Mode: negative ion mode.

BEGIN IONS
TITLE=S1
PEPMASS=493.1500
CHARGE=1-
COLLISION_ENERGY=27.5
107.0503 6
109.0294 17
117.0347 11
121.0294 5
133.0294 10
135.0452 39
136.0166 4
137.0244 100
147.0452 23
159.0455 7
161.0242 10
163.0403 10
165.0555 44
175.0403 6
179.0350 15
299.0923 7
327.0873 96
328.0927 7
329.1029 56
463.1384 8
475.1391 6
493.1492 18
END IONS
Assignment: Composition C27H25O9-; not identified further.
Peak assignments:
- 107.0503: C7H7O-
- 109.0294: C6H5O2-
- 117.0347: C8H5O-
- 121.0294: C7H5O2-
- 133.0294: C8H5O2-
- 135.0452: C8H7O2-
- 137.0244: C7H5O3-
- 147.0452: C9H7O2-
- 159.0455: C10H7O2-
- 161.0242: C9H5O3-
- 163.0403: C9H7O3-
- 165.0555: C9H9O3-
- 175.0403: C10H7O3-
- 179.0350: C9H7O4-
- 299.0923: C17H15O5-
- 327.0873: C18H15O6-
- 329.1029: C18H17O6-
- 475.1391: C27H23O8-
- 493.1492: C27H25O9- (precursor)

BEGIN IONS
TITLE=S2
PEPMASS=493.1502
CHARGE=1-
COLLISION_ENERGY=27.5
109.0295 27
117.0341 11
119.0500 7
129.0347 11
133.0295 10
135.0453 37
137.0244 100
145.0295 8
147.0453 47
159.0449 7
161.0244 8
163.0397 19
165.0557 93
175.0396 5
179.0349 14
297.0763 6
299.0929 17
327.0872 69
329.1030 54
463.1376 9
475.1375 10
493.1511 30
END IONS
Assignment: Composition C27H25O9-; not identified further.
Peak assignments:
- 109.0295: C6H5O2-
- 117.0341: C8H5O-
- 119.0500: C8H7O-
- 129.0347: C9H5O-
- 133.0295: C8H5O2-
- 135.0453: C8H7O2-
- 137.0244: C7H5O3-
- 145.0295: C9H5O2-
- 147.0453: C9H7O2-
- 159.0449: C10H7O2-
- 161.0244: C9H5O3-
- 163.0397: C9H7O3-
- 165.0557: C9H9O3-
- 175.0396: C10H7O3-
- 179.0349: C9H7O4-
- 297.0763: C17H13O5-
- 299.0929: C17H15O5-
- 327.0872: C18H15O6-
- 329.1030: C18H17O6-
- 493.1511: C27H25O9- (precursor)

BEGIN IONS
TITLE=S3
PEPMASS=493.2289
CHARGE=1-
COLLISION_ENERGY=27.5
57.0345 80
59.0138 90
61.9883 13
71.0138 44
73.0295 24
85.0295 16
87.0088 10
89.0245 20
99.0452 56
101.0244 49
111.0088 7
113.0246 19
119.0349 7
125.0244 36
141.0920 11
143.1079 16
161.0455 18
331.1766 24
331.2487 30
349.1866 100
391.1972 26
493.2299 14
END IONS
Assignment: Composition C22H37O12-; not identified further.
Peak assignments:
- 57.0345: C3H5O-
- 59.0138: C2H3O2-
- 71.0138: C3H3O2-
- 73.0295: C3H5O2-
- 85.0295: C4H5O2-
- 87.0088: C3H3O3-
- 89.0245: C3H5O3-
- 99.0452: C5H7O2-
- 101.0244: C4H5O3-
- 111.0088: C5H3O3-
- 113.0246: C5H5O3-
- 119.0349: C4H7O4-
- 125.0244: C6H5O3-
- 141.0920: C8H13O2-
- 143.1079: C8H15O2-
- 161.0455: C6H9O5-
- 331.1766: C16H27O7-
- 331.2487: C18H35O5-
- 349.1866: C16H29O8-
- 391.1972: C18H31O9-
- 493.2299: C22H37O12- (precursor)

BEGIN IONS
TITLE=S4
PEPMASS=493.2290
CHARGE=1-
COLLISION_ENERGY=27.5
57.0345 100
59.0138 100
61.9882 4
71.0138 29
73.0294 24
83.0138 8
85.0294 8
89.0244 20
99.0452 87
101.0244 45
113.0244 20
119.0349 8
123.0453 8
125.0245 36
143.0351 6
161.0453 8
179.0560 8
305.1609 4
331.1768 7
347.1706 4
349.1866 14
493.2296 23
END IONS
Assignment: Level 3: related to the [M+HCOO]- ion of a known compound, CC12CCC(C(OC3OC(COC4OCC(O)(CO)C4O)C(O)C(O)C3O)C1)C(C)(C)O2, with -O (-15.9949 Da). Likely C21H36O10, observed as [M+HCOO]-. The link is tentative. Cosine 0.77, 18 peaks.
Peak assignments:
- 57.0345: C3H5O-
- 59.0138: C2H3O2-
- 71.0138: C3H3O2-
- 73.0294: C3H5O2-
- 83.0138: C4H3O2-
- 85.0294: C4H5O2-
- 89.0244: C3H5O3-
- 99.0452: C5H7O2-
- 101.0244: C4H5O3-
- 113.0244: C5H5O3-
- 119.0349: C4H7O4-
- 125.0245: C6H5O3-
- 143.0351: C6H7O4-
- 161.0453: C6H9O5-
- 331.1768: C16H27O7-
- 493.2296: C22H37O12- (precursor)

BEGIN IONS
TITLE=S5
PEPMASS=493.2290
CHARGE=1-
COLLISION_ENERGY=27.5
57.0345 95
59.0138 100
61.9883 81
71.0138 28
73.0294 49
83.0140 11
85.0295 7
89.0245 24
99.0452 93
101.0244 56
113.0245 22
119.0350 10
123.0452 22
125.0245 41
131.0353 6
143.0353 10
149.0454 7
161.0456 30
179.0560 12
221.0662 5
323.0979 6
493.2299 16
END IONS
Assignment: Composition C22H37O12-; not identified further.
Peak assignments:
- 57.0345: C3H5O-
- 59.0138: C2H3O2-
- 71.0138: C3H3O2-
- 73.0294: C3H5O2-
- 83.0140: C4H3O2-
- 85.0295: C4H5O2-
- 89.0245: C3H5O3-
- 99.0452: C5H7O2-
- 101.0244: C4H5O3-
- 113.0245: C5H5O3-
- 119.0350: C4H7O4-
- 123.0452: C7H7O2-
- 125.0245: C6H5O3-
- 131.0353: C5H7O4-
- 143.0353: C6H7O4-
- 149.0454: C5H9O5-
- 161.0456: C6H9O5-
- 179.0560: C6H11O6-
- 221.0662: C8H13O7-
- 323.0979: C12H19O10-
- 493.2299: C22H37O12- (precursor)

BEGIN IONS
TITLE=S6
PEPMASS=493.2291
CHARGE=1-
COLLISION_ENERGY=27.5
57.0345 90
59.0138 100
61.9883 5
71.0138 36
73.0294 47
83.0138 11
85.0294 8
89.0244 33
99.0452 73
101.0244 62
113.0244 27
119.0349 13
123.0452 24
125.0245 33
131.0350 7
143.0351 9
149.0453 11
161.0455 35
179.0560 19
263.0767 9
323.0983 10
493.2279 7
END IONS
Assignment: Level 3: related to the [M+HCOO]- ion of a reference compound, CC12CCC(C(OC3OC(COC4OCC(O)(CO)C4O)C(O)C(O)C3O)C1)C(C)(C)O2, with -O (-15.9949 Da). Likely C21H36O10, observed as [M+HCOO]-. The link is tentative. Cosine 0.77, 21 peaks.
Peak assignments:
- 57.0345: C3H5O-
- 59.0138: C2H3O2-
- 71.0138: C3H3O2-
- 73.0294: C3H5O2-
- 83.0138: C4H3O2-
- 85.0294: C4H5O2-
- 89.0244: C3H5O3-
- 99.0452: C5H7O2-
- 101.0244: C4H5O3-
- 113.0244: C5H5O3-
- 119.0349: C4H7O4-
- 125.0245: C6H5O3-
- 131.0350: C5H7O4-
- 143.0351: C6H7O4-
- 161.0455: C6H9O5-
- 493.2279: C22H37O12- (precursor)

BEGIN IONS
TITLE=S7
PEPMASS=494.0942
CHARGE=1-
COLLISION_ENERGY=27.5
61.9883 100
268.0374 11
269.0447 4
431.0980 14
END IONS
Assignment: Formula only (level 4): ion C21H20NO13-; adduct uncertain.
Peak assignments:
- 268.0374: C15H8O5-•

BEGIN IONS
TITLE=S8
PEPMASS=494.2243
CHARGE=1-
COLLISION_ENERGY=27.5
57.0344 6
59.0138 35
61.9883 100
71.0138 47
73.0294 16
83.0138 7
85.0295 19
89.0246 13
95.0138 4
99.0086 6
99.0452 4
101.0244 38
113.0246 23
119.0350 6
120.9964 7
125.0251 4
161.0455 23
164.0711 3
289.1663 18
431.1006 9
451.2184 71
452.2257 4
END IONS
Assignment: Ion formula probably C21H36NO12-.
Peak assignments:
- 57.0344: C3H5O-
- 59.0138: C2H3O2-
- 71.0138: C3H3O2-
- 73.0294: C3H5O2-
- 83.0138: C4H3O2-
- 85.0295: C4H5O2-
- 89.0246: C3H5O3-
- 99.0086: C4H3O3-
- 101.0244: C4H5O3-
- 113.0246: C5H5O3-
- 119.0350: C4H7O4-
- 161.0455: C6H9O5-
- 289.1663: C14H25O6-
- 451.2184: C20H35O11-

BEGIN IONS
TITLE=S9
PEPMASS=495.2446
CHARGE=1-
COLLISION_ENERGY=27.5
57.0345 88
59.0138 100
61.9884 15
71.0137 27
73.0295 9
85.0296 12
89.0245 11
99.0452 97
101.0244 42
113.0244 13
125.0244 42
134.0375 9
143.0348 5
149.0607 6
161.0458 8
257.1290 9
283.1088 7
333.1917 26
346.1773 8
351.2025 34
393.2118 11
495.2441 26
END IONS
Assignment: Composition C22H39O12-; not identified further.
Peak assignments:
- 57.0345: C3H5O-
- 59.0138: C2H3O2-
- 71.0137: C3H3O2-
- 73.0295: C3H5O2-
- 85.0296: C4H5O2-
- 89.0245: C3H5O3-
- 99.0452: C5H7O2-
- 101.0244: C4H5O3-
- 113.0244: C5H5O3-
- 125.0244: C6H5O3-
- 143.0348: C6H7O4-
- 149.0607: C9H9O2-
- 161.0458: C6H9O5-
- 333.1917: C16H29O7-
- 351.2025: C16H31O8-
- 495.2441: C22H39O12- (precursor)

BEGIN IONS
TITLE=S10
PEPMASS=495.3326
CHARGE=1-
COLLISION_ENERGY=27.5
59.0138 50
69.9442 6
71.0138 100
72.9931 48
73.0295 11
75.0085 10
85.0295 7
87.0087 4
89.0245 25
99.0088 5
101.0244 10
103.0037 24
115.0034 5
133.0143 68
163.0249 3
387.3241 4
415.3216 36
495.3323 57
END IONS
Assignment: Ion formula probably C28H47O7-.
Peak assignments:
- 59.0138: C2H3O2-
- 71.0138: C3H3O2-
- 72.9931: C2HO3-
- 73.0295: C3H5O2-
- 75.0085: C2H3O3-
- 85.0295: C4H5O2-
- 89.0245: C3H5O3-
- 99.0088: C4H3O3-
- 101.0244: C4H5O3-
- 103.0037: C3H3O4-
- 115.0034: C4H3O4-
- 133.0143: C4H5O5-
- 415.3216: C27H43O3-
- 495.3323: C28H47O7- (precursor)

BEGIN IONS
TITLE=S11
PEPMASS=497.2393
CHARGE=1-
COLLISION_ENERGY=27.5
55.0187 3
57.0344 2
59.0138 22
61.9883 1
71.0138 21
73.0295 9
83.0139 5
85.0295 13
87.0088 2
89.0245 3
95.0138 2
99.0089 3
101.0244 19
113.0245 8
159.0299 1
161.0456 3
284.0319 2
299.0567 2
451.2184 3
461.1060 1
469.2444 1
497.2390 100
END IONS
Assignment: C25H37O10-; most likely C25H38O10 as [M-H]-. No structure assigned.
Peak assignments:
- 55.0187: C3H3O-
- 57.0344: C3H5O-
- 59.0138: C2H3O2-
- 71.0138: C3H3O2-
- 73.0295: C3H5O2-
- 83.0139: C4H3O2-
- 85.0295: C4H5O2-
- 87.0088: C3H3O3-
- 89.0245: C3H5O3-
- 95.0138: C5H3O2-
- 99.0089: C4H3O3-
- 101.0244: C4H5O3-
- 113.0245: C5H5O3-
- 159.0299: C6H7O5-
- 161.0456: C6H9O5-
- 469.2444: C24H37O9-
- 497.2390: C25H37O10- (precursor)

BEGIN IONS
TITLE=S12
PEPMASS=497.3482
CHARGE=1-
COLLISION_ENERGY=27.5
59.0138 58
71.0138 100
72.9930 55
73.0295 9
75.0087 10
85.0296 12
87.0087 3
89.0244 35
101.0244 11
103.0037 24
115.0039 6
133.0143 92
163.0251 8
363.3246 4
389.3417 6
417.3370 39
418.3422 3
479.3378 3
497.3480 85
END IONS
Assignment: C28H49O7-; most likely C28H50O7 as [M-H]-. No structure assigned.
Peak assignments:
- 59.0138: C2H3O2-
- 71.0138: C3H3O2-
- 72.9930: C2HO3-
- 73.0295: C3H5O2-
- 75.0087: C2H3O3-
- 85.0296: C4H5O2-
- 89.0244: C3H5O3-
- 101.0244: C4H5O3-
- 103.0037: C3H3O4-
- 115.0039: C4H3O4-
- 133.0143: C4H5O5-
- 163.0251: C5H7O6-
- 389.3417: C26H45O2-
- 417.3370: C27H45O3-
- 497.3480: C28H49O7- (precursor)

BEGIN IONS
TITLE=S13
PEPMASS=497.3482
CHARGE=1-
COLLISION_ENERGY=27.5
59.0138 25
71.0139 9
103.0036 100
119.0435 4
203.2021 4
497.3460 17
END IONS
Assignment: Best formula C28H50O7 as [M-H]-; not identified further.
Peak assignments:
- 59.0138: C2H3O2-
- 71.0139: C3H3O2-
- 103.0036: C3H3O4-
- 203.2021: C12H27O2-
- 497.3460: C28H49O7- (precursor)

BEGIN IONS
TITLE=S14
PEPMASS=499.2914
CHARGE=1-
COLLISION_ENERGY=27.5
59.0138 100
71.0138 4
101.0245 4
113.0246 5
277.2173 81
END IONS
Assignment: Ion formula probably C26H43O9-.
Peak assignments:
- 59.0138: C2H3O2-
- 71.0138: C3H3O2-
- 113.0246: C5H5O3-
- 277.2173: C18H29O2-

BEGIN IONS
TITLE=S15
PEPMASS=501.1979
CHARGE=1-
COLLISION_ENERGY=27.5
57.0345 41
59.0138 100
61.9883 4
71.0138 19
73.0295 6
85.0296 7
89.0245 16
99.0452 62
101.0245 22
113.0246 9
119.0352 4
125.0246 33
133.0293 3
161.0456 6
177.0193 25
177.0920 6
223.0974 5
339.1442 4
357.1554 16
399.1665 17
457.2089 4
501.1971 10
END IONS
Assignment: C23H33O12-; most likely C23H34O12 as [M-H]-. No structure assigned. Likely class: Saccharolipids.
Peak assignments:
- 57.0345: C3H5O-
- 59.0138: C2H3O2-
- 71.0138: C3H3O2-
- 73.0295: C3H5O2-
- 85.0296: C4H5O2-
- 89.0245: C3H5O3-
- 99.0452: C5H7O2-
- 101.0245: C4H5O3-
- 113.0246: C5H5O3-
- 119.0352: C4H7O4-
- 125.0246: C6H5O3-
- 161.0456: C6H9O5-
- 177.0193: C9H5O4-
- 177.0920: C11H13O2-
- 223.0974: C12H15O4-
- 339.1442: C17H23O7-
- 357.1554: C17H25O8-
- 399.1665: C19H27O9-
- 457.2089: C22H33O10-
- 501.1971: C23H33O12- (precursor)

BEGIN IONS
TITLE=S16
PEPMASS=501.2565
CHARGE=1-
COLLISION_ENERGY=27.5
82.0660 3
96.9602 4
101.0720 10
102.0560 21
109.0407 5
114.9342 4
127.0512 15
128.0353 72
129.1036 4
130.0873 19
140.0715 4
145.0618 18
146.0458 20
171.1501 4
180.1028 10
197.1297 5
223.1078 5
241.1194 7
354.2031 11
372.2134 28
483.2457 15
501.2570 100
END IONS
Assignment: C22H37N4O9-; most likely C22H38N4O9 as [M-H]-. No structure assigned. Likely class: Polypeptides.
Peak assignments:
- 82.0660: C5H8N-
- 101.0720: C4H9N2O-
- 102.0560: C4H8NO2-
- 109.0407: C5H5N2O-
- 127.0512: C5H7N2O2-
- 128.0353: C5H6NO3-
- 129.1036: C6H13N2O-
- 130.0873: C6H12NO2-
- 140.0715: C7H10NO2-
- 145.0618: C5H9N2O3-
- 146.0458: C5H8NO4-
- 171.1501: C9H19N2O-
- 180.1028: C10H14NO2-
- 197.1297: C10H17N2O2-
- 241.1194: C11H17N2O4-
- 354.2031: C17H28N3O5-
- 372.2134: C17H30N3O6-
- 483.2457: C22H35N4O8-
- 501.2570: C22H37N4O9- (precursor)

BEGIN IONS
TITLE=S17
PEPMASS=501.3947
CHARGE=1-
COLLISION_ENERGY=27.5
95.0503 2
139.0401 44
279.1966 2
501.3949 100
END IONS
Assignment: Ion formula probably C32H53O4-.
Peak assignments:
- 95.0503: C6H7O-
- 139.0401: C7H7O3-
- 279.1966: C17H27O3-
- 501.3949: C32H53O4- (precursor)

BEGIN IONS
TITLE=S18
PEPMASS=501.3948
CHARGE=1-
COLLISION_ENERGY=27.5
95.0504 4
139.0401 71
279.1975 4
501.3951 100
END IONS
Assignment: Ion formula probably C32H53O4-.
Peak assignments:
- 95.0504: C6H7O-
- 139.0401: C7H7O3-
- 279.1975: C17H27O3-
- 501.3951: C32H53O4- (precursor)

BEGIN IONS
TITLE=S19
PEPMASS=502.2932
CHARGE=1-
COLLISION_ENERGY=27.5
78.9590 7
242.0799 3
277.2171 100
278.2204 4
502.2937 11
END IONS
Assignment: C25H45NO7P-; most likely C25H46NO7P as [M-H]-. No structure assigned. Likely class: Glycerophospholipids.
Peak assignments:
- 78.9590: O3P-
- 277.2171: C18H29O2-
- 502.2937: C25H45NO7P- (precursor)
Ranked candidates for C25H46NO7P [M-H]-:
- 0.43 CCC=CCC=CCC=CCCCCCCCC(=O)OCC(O)COP(=O)(O)OCCN(C)C
- 0.57 not listed

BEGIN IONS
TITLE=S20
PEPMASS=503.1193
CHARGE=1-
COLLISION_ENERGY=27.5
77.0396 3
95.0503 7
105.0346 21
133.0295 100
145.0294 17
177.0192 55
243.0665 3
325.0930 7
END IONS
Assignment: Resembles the [M-H]- spectrum of 10-O-Coumaroyl-10-O-deacetylasperuloside (O=C(C=Cc1ccc(O)cc1)OCC1=CC2OC(=O)C3=COC(OC4OC(CO)C(O)C(O)C4O)C1C32, m/z 517.1351); the precursor differs by -CH2. That gives C24H24O12 ([M-H]-). Likely change: one CH2 fewer (demethylated form or lower homolog). The link is tentative. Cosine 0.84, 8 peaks.
Peak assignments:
- 105.0346: C7H5O-
- 133.0295: C8H5O2-
- 145.0294: C9H5O2-
- 177.0192: C9H5O4-

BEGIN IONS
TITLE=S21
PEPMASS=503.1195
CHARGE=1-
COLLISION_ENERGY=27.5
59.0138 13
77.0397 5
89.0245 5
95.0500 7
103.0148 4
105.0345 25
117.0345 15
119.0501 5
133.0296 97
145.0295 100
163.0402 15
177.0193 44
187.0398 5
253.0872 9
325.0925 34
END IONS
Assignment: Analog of 10-O-Coumaroyl-10-O-deacetylasperuloside (O=C(C=Cc1ccc(O)cc1)OCC1=CC2OC(=O)C3=COC(OC4OC(CO)C(O)C(O)C4O)C1C32); mass difference -14.0157, -CH2. Formula C24H24O12, [M-H]-. The formula is firmer than the structure. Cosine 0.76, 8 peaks.
Peak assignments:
- 59.0138: C2H3O2-
- 89.0245: C3H5O3-
- 105.0345: C7H5O-
- 117.0345: C8H5O-
- 119.0501: C8H7O-
- 133.0296: C8H5O2-
- 145.0295: C9H5O2-
- 163.0402: C9H7O3-
- 177.0193: C9H5O4-

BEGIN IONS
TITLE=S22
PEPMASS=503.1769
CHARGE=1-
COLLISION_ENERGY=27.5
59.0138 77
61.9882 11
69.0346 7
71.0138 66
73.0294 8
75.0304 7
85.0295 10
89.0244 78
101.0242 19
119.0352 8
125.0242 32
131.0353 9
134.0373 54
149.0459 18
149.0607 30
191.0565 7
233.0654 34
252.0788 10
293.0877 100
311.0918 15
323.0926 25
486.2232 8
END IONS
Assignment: Composition C22H31O13-; not identified further.
Peak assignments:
- 59.0138: C2H3O2-
- 69.0346: C4H5O-
- 71.0138: C3H3O2-
- 73.0294: C3H5O2-
- 85.0295: C4H5O2-
- 89.0244: C3H5O3-
- 101.0242: C4H5O3-
- 119.0352: C4H7O4-
- 125.0242: C6H5O3-
- 131.0353: C5H7O4-
- 134.0373: C8H6O2-•
- 149.0459: C5H9O5-
- 149.0607: C9H9O2-
- 191.0565: C7H11O6-
- 252.0788: C16H12O3-•
- 293.0877: C11H17O9-
- 323.0926: C19H15O5-

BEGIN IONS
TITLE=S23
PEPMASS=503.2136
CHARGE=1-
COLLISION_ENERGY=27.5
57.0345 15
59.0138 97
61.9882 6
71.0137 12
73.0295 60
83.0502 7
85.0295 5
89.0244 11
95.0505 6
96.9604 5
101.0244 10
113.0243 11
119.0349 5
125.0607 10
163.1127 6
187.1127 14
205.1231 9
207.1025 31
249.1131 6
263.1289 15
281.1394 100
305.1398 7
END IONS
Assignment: Composition C23H35O12-; not identified further.
Peak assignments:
- 57.0345: C3H5O-
- 59.0138: C2H3O2-
- 71.0137: C3H3O2-
- 73.0295: C3H5O2-
- 83.0502: C5H7O-
- 85.0295: C4H5O2-
- 89.0244: C3H5O3-
- 95.0505: C6H7O-
- 101.0244: C4H5O3-
- 113.0243: C5H5O3-
- 119.0349: C4H7O4-
- 125.0607: C7H9O2-
- 163.1127: C11H15O-
- 187.1127: C13H15O-
- 205.1231: C13H17O2-
- 207.1025: C12H15O3-
- 249.1131: C14H17O4-
- 263.1289: C15H19O4-
- 281.1394: C15H21O5-
- 305.1398: C17H21O5-

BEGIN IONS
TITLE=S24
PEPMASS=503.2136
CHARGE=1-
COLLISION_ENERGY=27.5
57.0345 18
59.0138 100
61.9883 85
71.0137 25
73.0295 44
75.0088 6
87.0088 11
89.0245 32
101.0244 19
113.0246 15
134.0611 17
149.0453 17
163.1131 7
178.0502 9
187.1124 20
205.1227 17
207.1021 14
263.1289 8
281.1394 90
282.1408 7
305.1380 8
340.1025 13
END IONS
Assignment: Composition C23H35O12-; not identified further.
Peak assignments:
- 57.0345: C3H5O-
- 59.0138: C2H3O2-
- 71.0137: C3H3O2-
- 73.0295: C3H5O2-
- 75.0088: C2H3O3-
- 87.0088: C3H3O3-
- 89.0245: C3H5O3-
- 101.0244: C4H5O3-
- 113.0246: C5H5O3-
- 149.0453: C5H9O5-
- 163.1131: C11H15O-
- 187.1124: C13H15O-
- 205.1227: C13H17O2-
- 207.1021: C12H15O3-
- 263.1289: C15H19O4-
- 281.1394: C15H21O5-

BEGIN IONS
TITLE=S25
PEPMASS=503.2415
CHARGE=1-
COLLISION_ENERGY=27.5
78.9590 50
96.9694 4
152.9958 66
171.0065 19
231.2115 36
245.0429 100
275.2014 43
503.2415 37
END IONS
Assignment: lysophosphatidylglycerol; LPG 18:4; C24H41O9P; [M-H]-.
Peak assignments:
- 78.9590: O3P-
- 96.9694: H2O4P-
- 152.9958: C3H6O5P-
- 171.0065: C3H8O6P-
- 231.2115: C17H27-
- 245.0429: C6H14O8P-
- 275.2014: C18H27O2-
- 503.2415: C24H40O9P- (precursor)

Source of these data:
Study organism: Pinellia ternata
Mass spectrometer: Q Exactive
Data set: Reference metabolome of Pinellia ternata, several tissues, redundant spectra removed
